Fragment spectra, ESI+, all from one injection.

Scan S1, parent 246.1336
70.0643	5	C4H8N+
72.0794	7
84.0452	15
84.0802	13	C5H10N+
86.0963	21	C5H12N+
87.0319	22
88.0395	7	C3H6NO2+
100.0725	10
108.0443	6	C6H6NO+
112.0444	6
112.0820	6
120.0791	8
122.0968	6
124.0773	6
126.0544	15	C6H8NO2+
126.0927	9
128.1050	14
129.1032	14
130.0517	6
131.0565	37
132.1002	14	C6H14NO2+
140.0691	10	C7H10NO2+
140.1030	7
144.0658	8
154.0837	7
161.0741	6
168.1020	8
175.1086	7
181.0976	13
182.0809	7	C9H12NO3+ (loss of C2H8O2)
182.1159	34	C10H16NO2+ (loss of CH2O2 + H2O)
194.0780	6
200.0696	7
200.0906	7	C9H14NO4+ (loss of C2H6O)
200.1273	100	C10H18NO3+ (loss of CH2O2)
228.1204	16
ID: Ion formula C11H20NO5+; adduct and structure open. Another ion of the same compound would help confirm this. (p = 0.98). Observed at 0.4 min.

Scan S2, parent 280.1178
72.0802	10	C4H10N+
91.0536	16	C7H7+
103.0534	4	C8H7+
107.0482	4
110.0686	4
119.0482	15	C8H7O+
120.0799	13	C8H10N+
123.0445	5
123.0777	10
130.0645	6	C9H8N+
131.0543	8
132.0795	7	C9H10N+
136.0748	100	C8H10NO+
137.0786	10
141.1023	3
144.0810	6
145.0733	7
147.0433	3
152.1077	3
155.0602	5
156.0793	7	C11H10N+
165.0539	14	C9H9O3+
169.1335	5
172.0862	14
178.0701	6	C6H12NO5+
182.0800	4	C9H12NO3+ (loss of C5H6O2)
198.0888	3
200.0819	8
214.1415	4
216.0989	4
234.1115	15	C13H16NO3+ (loss of CH2O2)
262.1061	7	C14H16NO4+ (loss of H2O)
ID: Ion formula C14H18NO5+; adduct and structure open. (p = 0.92). Observed at 0.6 min.

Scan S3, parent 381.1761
103.0523	4
116.0701	3
120.0796	100	C8H10N+
121.0835	8
130.0493	15	C5H8NO3+
133.0607	3
136.0378	7	C7H6NO2+
136.0747	11	C8H10NO+
154.0491	6	C7H8NO3+
157.0609	5
166.0853	5	C9H12NO2+
172.0778	4
175.0847	10	C10H11N2O+
182.0628	3
199.0706	7	C8H11N2O4+
200.0569	8
200.1268	4
216.0977	11	C8H14N3O4+
217.0905	29
218.0881	10
228.0669	7
234.1093	8
235.1138	3
245.0900	5	C13H13N2O3+
262.1151	3
301.1200	4
ID: Likely formula C17H24N4O6 ([M+H]+, ion C17H25N4O6+). (p = 0.93). Observed at 0.9 min.

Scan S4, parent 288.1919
70.0677	3
72.0809	44	C4H10N+
73.0105	3
84.0453	13
86.0961	6	C5H12N+
99.0280	5
110.0701	3
112.0873	5
115.0527	4
118.0839	8
132.1018	9	C6H14NO2+
135.0434	7	C8H7O2+
143.0487	5	C10H7O+
143.1167	100	C7H15N2O+
144.1213	4
145.0316	34
154.0967	9	C7H12N3O+
159.0344	3
171.1116	9	C8H15N2O2+
173.0551	3
173.0884	7
188.0720	3
197.1283	3
200.1039	5
201.0540	17
202.0587	3
217.1563	10	C13H19N3+•
218.1584	3
ID: Likely formula C13H25N3O4 ([M+H]+, ion C13H26N3O4+). (p = 0.91). Observed at 1.0 min.
Possible structures for C13H25N3O4 [M+H]+ (probability): Ala-Val-Val, CC(N)C(=O)NC(C(=O)NC(C(=O)O)C(C)C)C(C)C 0.32; Gly-Leu-Val, CC(C)CC(NC(=O)CN)C(=O)NC(C(=O)O)C(C)C 0.13; Gly-Ile-Val, CCC(C)C(NC(=O)CN)C(=O)NC(C(=O)O)C(C)C 0.11; not listed 0.44

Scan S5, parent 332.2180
72.0806	9	C4H10N+
86.0961	100	C5H12N+
87.0996	6
110.0708	3
120.0645	8	C4H10NO3+
120.0802	10	C8H10N+
122.0603	5	C7H8NO+
124.0761	3
130.0532	4
136.0725	3
141.1016	6	C7H13N2O+
149.0566	5
151.0394	8
158.0799	6	C7H12NO3+
168.1161	3
185.1633	22	C10H21N2O+
186.1250	4
186.1690	4
199.1791	26	C11H23N2O+
201.1193	6
213.1581	3
219.1350	18	C12H17N3O+•
230.1336	3
ID: Likely formula C15H29N3O5 ([M+H]+, ion C15H30N3O5+). (p = 0.91). Observed at 0.8 min.
Possible structures for C15H29N3O5 [M+H]+ (probability): Ile-Val-Thr, CCC(C)C(N)C(=O)NC(C(=O)NC(C(=O)O)C(C)O)C(C)C 0.25; Leu-Val-Thr, CC(C)CC(N)C(=O)NC(C(=O)NC(C(=O)O)C(C)O)C(C)C 0.21; not listed 0.54

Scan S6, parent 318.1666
70.0645	6	C4H8N+
72.0807	5	C4H10N+
84.0427	7
86.0958	81	C5H12N+
87.1002	6
102.0542	6	C4H8NO2+
110.0696	4
116.0710	8	C5H10NO2+
120.0765	4	C3H10N3O2+
124.0391	16	C6H6NO2+
130.0492	15	C5H8NO3+
132.0804	4
137.0585	4
141.0664	4
141.1010	8	C7H13N2O+
143.1176	100	C7H15N2O+
144.1209	8
145.0586	8
148.0594	23	C5H10NO4+
153.0528	5
155.1159	7
170.0441	16	C7H8NO4+
171.0762	4
171.1100	5
173.1274	7	C8H17N2O2+
183.1120	9	C9H15N2O2+
185.1644	16	C10H21N2O+
187.0713	8	C7H11N2O4+
198.1108	3
200.1367	6
203.1025	4
204.0969	8	C7H14N3O4+
213.1557	3
215.1384	24	C10H19N2O3+
216.1211	5	C10H18NO4+
217.1165	3
ID: Likely formula C13H23N3O6 ([M+H]+, ion C13H24N3O6+). Class: Polypeptides. (p = 0.96). Observed at 0.5 min.

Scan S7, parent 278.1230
84.0805	10	C5H10N+
87.0314	7
97.0269	7	C5H5O2+
100.0749	11	C5H10NO+
102.0915	6	C5H12NO+
112.0383	5	C5H6NO2+
112.0748	9	C6H10NO+
114.0914	12	C6H12NO+
116.0683	5
126.0931	5
127.0384	10	C6H7O3+
128.0695	38	C6H10NO2+
130.0856	17	C6H12NO2+
142.0850	5	C7H12NO2+
143.0569	10
150.0905	10	C9H12NO+
154.0497	5
154.0840	13
156.0651	4	C7H10NO3+
156.1042	8
161.0674	11
172.0982	5
180.1020	9
196.0958	21	C10H14NO3+ (loss of CH6O4)
198.1122	34	C10H16NO3+ (loss of CH4O4)
203.0528	6	C8H11O6+ (loss of C3H9NO)
214.1072	42	C10H16NO4+ (loss of CH2O2 + H2O)
215.1062	6
216.1222	100	C10H18NO4+ (loss of CH2O3)
217.1254	4
232.1178	28	C10H18NO5+ (loss of CH2O2)
242.1021	48	C11H16NO5+ (loss of 2 H2O)
243.1066	8
244.1185	35
260.1123	39	C11H18NO6+ (loss of H2O)
262.1279	27
ID: Likely formula C11H19NO7 ([M+H]+, ion C11H20NO7+). Class: Carboxylic acids and derivatives. (p = 0.95). Observed at 0.3 min.
Possible structures for C11H19NO7 [M+H]+ (probability): O=C(CN1CCCC1C(=O)O)C(O)C(O)C(O)CO 0.25; O=C(O)C1CCCN1CC1(O)OCC(O)C(O)C1O 0.12; N-(1-Deoxy-1-fructosyl)proline, O=C(O)C1CCCN1CC1(O)OC(CO)C(O)C1O 0.07; O=C(O)C1CCCN1C1C(O)OC(CO)C(O)C1O 0.05; not listed 0.51

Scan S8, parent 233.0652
68.9971	8	C3HO2+
111.0070	66	C5H3O3+
113.0246	3
127.0376	4	C6H7O3+
129.0170	11	C5H5O4+
139.0016	100
140.0042	5
157.0122	7	C6H5O5+ (loss of C3H8O2)
187.0853	5
215.0581	6
215.0814	11
ID: Best ion formula, uncertain: C9H13O7+. (p = 0.78). Observed at 0.4 min.
Possible structures for C9H12O7 [M+H]+ (probability): 2-hydroxy-2-(2-oxo-2-prop-2-enoxyethyl)butanedioic acid, C=CCOC(=O)CC(O)(CC(=O)O)C(=O)O 0.10; 8-hydroxy-6,10-dioxo-1,5-dioxecane-8-carboxylic acid, O=C1CC(O)(C(=O)O)CC(=O)OCCCO1 0.05; not listed 0.85

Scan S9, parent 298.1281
87.0307	8
91.0533	7	C7H7+
103.0530	11	C8H7+
105.0687	7	C8H9+
107.0480	5	C7H7O+
114.0541	3
120.0799	49	C8H10N+
121.0835	17
130.0641	15	C9H8N+
131.0561	27
132.0796	37	C9H10N+
133.0825	4
134.0950	5	C9H12N+
144.0802	22	C10H10N+
156.0800	17	C11H10N+
162.0899	14	C10H12NO+
166.0842	5
170.0956	3
174.0901	5	C11H12NO+
198.0898	8	C13H12NO+
216.1011	21	C13H14NO2+ (loss of CH6O4)
217.1055	5
234.1114	100	C13H16NO3+ (loss of CH2O2 + H2O)
235.1148	11
240.1226	3
252.1217	4
262.1066	34	C14H16NO4+ (loss of 2 H2O)
263.1112	4
280.1167	16	C14H18NO5+ (loss of H2O)
ID: Likely formula C14H19NO6 ([M+H]+, ion C14H20NO6+). (p = 0.99). Observed at 0.6 min.
Possible structures for C14H19NO6 [M+H]+ (probability): O=C(O)C(Cc1ccccc1)NCC1(O)OCC(O)C1O 0.28; O=CC(NC(Cc1ccccc1)C(=O)O)C(O)C(O)CO (in silico) 0.05; O=C(O)C(Cc1ccccc1)N=CC(O)C(O)C(O)CO (in silico) 0.03; not listed 0.64

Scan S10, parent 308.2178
72.0789	9
84.0804	28	C5H10N+
98.0970	11
112.1113	99	C7H14N+
113.1125	9
126.0922	5
128.0696	8	C6H10NO2+
129.1365	38
140.0697	5	C7H10NO2+
144.1013	5	C7H14NO2+
146.1664	12
154.0868	8
155.1189	6
156.1025	10
158.0806	8	C7H12NO3+
160.0952	6	C7H14NO3+
176.0916	27	C7H14NO4+
184.0950	6
185.1286	11
191.0762	5
198.1124	24	C10H16NO3+
199.1159	6
201.1205	5
202.1067	13
204.1230	17	C9H18NO4+
216.1218	100	C10H18NO4+ (loss of C3H12N2O)
217.1252	8
219.1337	7	C9H19N2O4+ (loss of C4H11NO)
220.1206	9
221.1482	14	C9H21N2O4+ (loss of C4H9NO)
234.1317	24	C10H20NO5+ (loss of C3H10N2)
239.1592	5	C9H23N2O5+ (loss of C4H7N)
272.1976	14
290.2078	5
291.1901	9	C13H27N2O5+ (loss of NH3)
308.2161	37	C13H30N3O5+ (precursor)
ID: Likely formula C13H29N3O5 ([M+H]+, ion C13H30N3O5+). (p = 0.91). Observed at 0.2 min.

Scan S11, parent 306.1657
60.0469	6
74.0599	11	C3H8NO+
84.0468	7
84.0812	8	C5H10N+
86.0960	76	C5H12N+
101.0711	10	C4H9N2O+
102.0543	52	C4H8NO2+
114.0905	7	C6H12NO+
120.0818	13
127.0488	7	C5H7N2O2+
127.1206	10
129.0642	23	C5H9N2O2+
132.1008	71	C6H14NO2+
136.0729	9
137.0583	7	C8H9O2+
142.1235	19
143.1173	11	C7H15N2O+
147.0763	100	C5H11N2O3+
148.0788	7
155.1182	17
157.0609	7	C6H9N2O3+
168.1019	16	C9H14NO2+
173.0919	9	C7H13N2O3+
173.1265	35	C8H17N2O2+
175.0705	17	C6H11N2O4+
175.1201	11
181.0968	8	C9H13N2O2+
182.0776	6
183.1108	10	C9H15N2O2+
186.1125	17	C9H16NO3+
187.1443	48
188.1455	8
191.1020	11	C7H15N2O4+
201.1239	9
219.1322	48	C9H19N2O4+ (loss of C3H5NO2)
272.1472	9
ID: Likely formula C12H23N3O6 ([M+H]+, ion C12H24N3O6+). (p = 0.93). Observed at 0.7 min.
Possible structures for C12H23N3O6 [M+H]+ (probability): Ser-Ser-Leu, CC(C)CC(NC(=O)C(CO)NC(=O)C(N)CO)C(=O)O 0.49; Ser-Ser-Ile, CCC(C)C(NC(=O)C(CO)NC(=O)C(N)CO)C(=O)O 0.10; not listed 0.41

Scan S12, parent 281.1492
72.0800	7	C4H10N+
91.0536	10	C7H7+
116.0696	6	C5H10NO2+
119.0483	16	C8H7O+
120.0803	7	C8H10N+
123.0438	3
123.0782	5
130.0641	3
132.0807	4	C9H10N+
136.0746	100	C8H10NO+
137.0782	8
144.0789	3
147.0423	3
165.0531	8	C9H9O3+
178.0711	7
182.0805	3
234.1122	6	C13H16NO3+ (loss of CH5NO)
ID: Likely formula C14H20N2O4 ([M+H]+, ion C14H21N2O4+). Class: Carboxylic acids and derivatives. (p = 0.97). Observed at 0.6 min.
Possible structures for C14H20N2O4 [M+H]+ (probability): CCCC(N)C(=O)NC(Cc1ccc(O)cc1)C(=O)O 0.11; Tyrosyl-Valine, CC(C)C(NC(=O)C(N)Cc1ccc(O)cc1)C(=O)O 0.05; CCC(CN)C(=O)NC(Cc1ccc(O)cc1)C(=O)O 0.03; not listed 0.81

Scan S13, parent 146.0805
67.0415	5
72.0806	4	C4H10N+ (loss of C2H2O3)
82.0646	94	C5H8N+ (loss of CH2O2 + H2O)
83.0699	4
84.0806	15	C5H10N+ (loss of CH2O3)
100.0751	100	C5H10NO+ (loss of CH2O2)
101.0788	4
144.1017	4
146.0812	13	C6H12NO3+ (precursor)
ID: Likely formula C6H11NO3 ([M+H]+, ion C6H12NO3+). (p = 0.99). Observed at 0.3 min.
Possible structures for C6H11NO3 [M+H]+ (probability): CN1CC(O)CC1C(=O)O 0.30; O=C(O)C1CCC(O)CN1 0.09; not listed 0.61

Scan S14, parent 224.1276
70.0650	4
79.0541	10	C6H7+
91.0521	7
93.0690	4
103.0541	19	C8H7+
105.0448	6
105.0693	38	C8H9+
106.0709	3
107.0483	5	C7H7O+
115.0513	3
117.0706	4
118.0636	16	C8H8N+
119.0716	6
120.0806	24	C8H10N+
128.0591	9
130.0648	8	C9H8N+ (loss of C3H10O3)
131.0732	5
136.0732	6
143.0793	4
145.0855	3
152.0707	4
158.0942	4
160.1116	100	C11H14N+ (loss of CH2O2 + H2O)
161.1144	9
165.0547	4	C9H9O3+ (loss of C3H9N)
176.0998	5
178.1216	21	C11H16NO+ (loss of CH2O2)
180.0615	4
ID: Ion formula C12H18NO3+; adduct and structure open. (p = 1.00). Observed at 0.8 min.

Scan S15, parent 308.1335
81.0320	5
86.0958	23	C5H12N+
96.0446	5	C5H6NO+
97.0274	5	C5H5O2+
108.0439	5	C6H6NO+
116.0690	12	C5H10NO2+
126.0551	5	C6H8NO2+
128.1062	21	C7H14NO+
132.1025	5
135.0776	5
136.0741	12	C8H10NO+
142.0490	6	C6H8NO3+
143.0791	6
144.1006	6	C7H14NO2+
152.0333	15	C7H6NO3+
156.1019	7	C8H14NO2+
161.0913	5
164.1062	43	C10H14NO+
173.1272	16
174.1125	7	C8H16NO3+
182.1154	5
188.0559	8
198.1120	5	C10H16NO3+
208.0950	6	C11H14NO3+
210.1128	41
211.1151	6
214.1053	6	C10H16NO4+ (loss of C2H6O4)
216.1203	6
226.1070	22	C11H16NO4+ (loss of CH6O4)
244.1168	100	C11H18NO5+ (loss of CH2O2 + H2O)
245.1213	11
262.1282	25	C11H20NO6+ (loss of CH2O2)
270.1359	8
272.1123	50	C12H18NO6+ (loss of 2 H2O)
290.1224	15	C12H20NO7+ (loss of H2O)
308.1354	7	C12H22NO8+ (precursor)
ID: Likely formula C12H21NO8 ([M+H]+, ion C12H22NO8+). Class: Carboxylic acids and derivatives. (p = 0.96). Observed at 0.4 min.
Possible structures for C12H21NO8 [M+H]+ (probability): CC(C)CC(NC(=O)C1OC(O)C(O)C(O)C1O)C(=O)O (in silico) 0.17; CC(C)CC(NC(=O)C(O)C(O)C(O)C(O)C=O)C(=O)O (in silico) 0.04; not listed 0.79

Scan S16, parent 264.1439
86.0958	6	C5H12N+
87.0311	11
98.0953	5	C6H12N+
99.0427	3
110.0702	3
114.0536	3
126.0560	3
128.1065	12	C7H14NO+
131.0567	27
140.1061	4
144.0636	6
182.1169	24	C10H16NO2+ (loss of CH6O4)
200.1277	100	C10H18NO3+ (loss of CH2O2 + H2O)
201.1305	8
218.1373	5	C10H20NO4+ (loss of CH2O2)
228.1221	21	C11H18NO4+ (loss of 2 H2O)
246.1330	9	C11H20NO5+ (loss of H2O)
ID: Likely formula C11H21NO6 ([M+H]+, ion C11H22NO6+). Class: Carboxylic acids and derivatives. (p = 0.99). Observed at 0.4 min.
Possible structures for C11H21NO6 [M+H]+ (probability): CC(C)CC(NCC(=O)C(O)C(O)CO)C(=O)O 0.19; CC(C)CC(NCC1(O)OCC(O)C1O)C(=O)O (in silico) 0.16; not listed 0.65

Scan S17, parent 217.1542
70.0652	29	C4H8N+
72.0807	98	C4H10N+
84.0797	6	C5H10N+
86.0957	4	C5H12N+
91.0544	4
103.0553	5
111.0072	22	C5H3O3+
116.0699	100	C5H10NO2+
117.0739	9
118.0721	9
139.0033	10
145.0757	7
147.0873	5
148.0744	4
173.0670	4
174.0793	4
ID: Likely formula C10H20N2O3 ([M+H]+, ion C10H21N2O3+). (p = 0.94). Observed at 0.5 min.
Possible structures for C10H20N2O3 [M+H]+ (probability): Valylvaline, CC(C)C(N)C(=O)NC(C(=O)O)C(C)C 0.16; not listed 0.84

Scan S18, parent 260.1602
84.0418	10
86.0958	60	C5H12N+
87.1000	4
101.0712	5	C4H9N2O+
130.0464	6
132.1010	100	C6H14NO2+
133.0308	3
133.1045	7
143.0869	5
143.1174	47	C7H15N2O+
144.1192	4
152.1042	3
167.0847	4
171.1125	4	C8H15N2O2+ (loss of C3H7NO2)
172.0744	11
189.1226	25	C8H17N2O3+ (loss of C3H5NO)
198.1127	4
200.0689	5
246.1711	6
ID: Likely formula C11H21N3O4 ([M+H]+, ion C11H22N3O4+). (p = 0.95). Observed at 1.0 min.
Possible structures for C11H21N3O4 [M+H]+ (probability): Ala-Gly-Leu, CC(C)CC(NC(=O)CNC(=O)C(C)N)C(=O)O 0.45; Ala-Gly-Ile, CCC(C)C(NC(=O)CNC(=O)C(C)N)C(=O)O 0.07; not listed 0.48

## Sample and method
Source given for the study: food metagenome
Instrument: maXis
Extract: ethanol-water
Method: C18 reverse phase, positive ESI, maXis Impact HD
Material: food
Title: GFOP - Food - Plate1-26;28
MassIVE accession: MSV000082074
